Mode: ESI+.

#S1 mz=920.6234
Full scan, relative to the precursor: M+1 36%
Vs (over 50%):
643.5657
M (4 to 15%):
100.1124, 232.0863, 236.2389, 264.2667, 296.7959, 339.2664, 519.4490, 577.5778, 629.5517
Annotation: Assigned ions: 643.5657 C42H75O4+, 629.5517 C41H73O4+, 100.1124 C6H14N+. Lipid: PI 39:3 (C48H87O13P, [M+NH4]+). It comes off at 8.6 min. Energy setting: 22.5.

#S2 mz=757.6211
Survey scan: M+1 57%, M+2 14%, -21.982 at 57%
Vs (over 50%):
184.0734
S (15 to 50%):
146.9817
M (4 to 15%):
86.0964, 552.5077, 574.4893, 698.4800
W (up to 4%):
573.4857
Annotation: Main product ions: 184.0734 C5H15NO4P+, 86.0964 C5H12N+. Lipid SM 38:2;O2 (C43H85N2O6P, [M+H]+); chains and positions are not fixed. It comes off at 8.6 min. Energy setting: 22.5.

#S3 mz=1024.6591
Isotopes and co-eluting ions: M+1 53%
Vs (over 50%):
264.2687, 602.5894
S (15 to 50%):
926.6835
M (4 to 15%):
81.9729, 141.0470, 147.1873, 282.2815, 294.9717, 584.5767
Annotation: Unknown. It comes off at 8.6 min. Energy setting: 22.5.

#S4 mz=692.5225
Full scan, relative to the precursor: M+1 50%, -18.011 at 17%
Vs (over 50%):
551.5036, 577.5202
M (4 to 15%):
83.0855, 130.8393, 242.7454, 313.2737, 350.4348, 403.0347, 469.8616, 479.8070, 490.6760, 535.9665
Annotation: Fragment formulas: 551.5036 C35H67O4+, 313.2737 C19H37O3+, 83.0855 C6H11+. PE 32:0, C37H74NO8P, [M+H]+; phosphatidylethanolamine by its class-specific fragments. It comes off at 8.6 min. Energy setting: 22.5.

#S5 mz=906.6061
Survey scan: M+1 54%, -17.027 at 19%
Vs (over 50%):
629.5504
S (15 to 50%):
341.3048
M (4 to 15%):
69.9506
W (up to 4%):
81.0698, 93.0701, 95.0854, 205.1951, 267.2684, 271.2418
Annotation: Main product ions: 629.5504 C41H73O4+, 341.3048 C21H41O3+. PI 38:3, C47H85O13P, [M+NH4]+; phosphatidylinositol by its class-specific fragments. It comes off at 8.6 min. Energy setting: 22.5.

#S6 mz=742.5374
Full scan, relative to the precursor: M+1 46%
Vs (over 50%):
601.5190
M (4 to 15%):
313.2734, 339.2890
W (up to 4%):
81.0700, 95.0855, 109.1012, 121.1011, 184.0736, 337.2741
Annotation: Peaks explained: 601.5190 C39H69O4+, 339.2890 C21H39O3+, 313.2734 C19H37O3+. Level 3: PE 36:3 | C41H76NO8P | [M+H]+. It comes off at 8.6 min. Energy setting: 22.5.

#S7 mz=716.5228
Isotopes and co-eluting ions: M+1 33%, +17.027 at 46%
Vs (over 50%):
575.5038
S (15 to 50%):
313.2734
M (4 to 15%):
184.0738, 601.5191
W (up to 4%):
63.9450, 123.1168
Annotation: Fragments: 575.5038 C37H67O4+, 313.2734 C19H37O3+, 184.0738 C5H15NO4P+. Composition C39H75NO8P+; not identified further. Likely class: Glycerophospholipids. It comes off at 8.6 min. Energy setting: 22.5.

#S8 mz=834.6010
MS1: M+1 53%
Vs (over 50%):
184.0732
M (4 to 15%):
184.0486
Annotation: PC 40:6, C48H84NO8P, [M+H]+; phosphatidylcholine by its class-specific fragments. It comes off at 8.7 min. Energy setting: 22.5.

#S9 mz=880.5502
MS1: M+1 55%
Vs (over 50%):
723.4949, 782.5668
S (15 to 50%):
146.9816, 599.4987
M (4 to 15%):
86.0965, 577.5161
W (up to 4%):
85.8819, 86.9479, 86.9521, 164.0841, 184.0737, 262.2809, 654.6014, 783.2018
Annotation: Not annotated. It comes off at 8.7 min. Energy setting: 22.5.

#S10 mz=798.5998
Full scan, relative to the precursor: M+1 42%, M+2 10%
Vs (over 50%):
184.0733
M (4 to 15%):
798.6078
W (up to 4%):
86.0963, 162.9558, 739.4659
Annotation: Tentative composition C45H85NO8P+. It comes off at 8.7 min. Energy setting: 22.5.

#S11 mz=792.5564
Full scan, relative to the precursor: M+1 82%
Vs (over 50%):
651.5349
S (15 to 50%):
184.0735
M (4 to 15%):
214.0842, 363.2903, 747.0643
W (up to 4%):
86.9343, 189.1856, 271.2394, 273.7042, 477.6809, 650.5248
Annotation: Peaks explained: 363.2903 C23H39O3+, 214.0842 C6H17NO5P+, 184.0735 C5H15NO4P+. Composition C45H79NO8P+; not identified further. Likely class: Glycerophospholipids. It comes off at 8.7 min. Energy setting: 22.5.

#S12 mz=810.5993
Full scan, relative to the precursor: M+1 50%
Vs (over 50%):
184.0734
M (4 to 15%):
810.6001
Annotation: Lipid PC 38:4 (C46H84NO8P, [M+H]+); chains and positions are not fixed. It comes off at 8.7 min. Energy setting: 22.5.

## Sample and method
Organism: Homo sapiens
Mass spectrometer: Thermo Q Exactive Orbitrap
Time: 24 h
Method: Reversed phase; Acquity CSH C18 (100 x 2.1mm, 1.7um)
Treatment: untreated control
Strain: HepG2
Material: HepG2 cells
Study: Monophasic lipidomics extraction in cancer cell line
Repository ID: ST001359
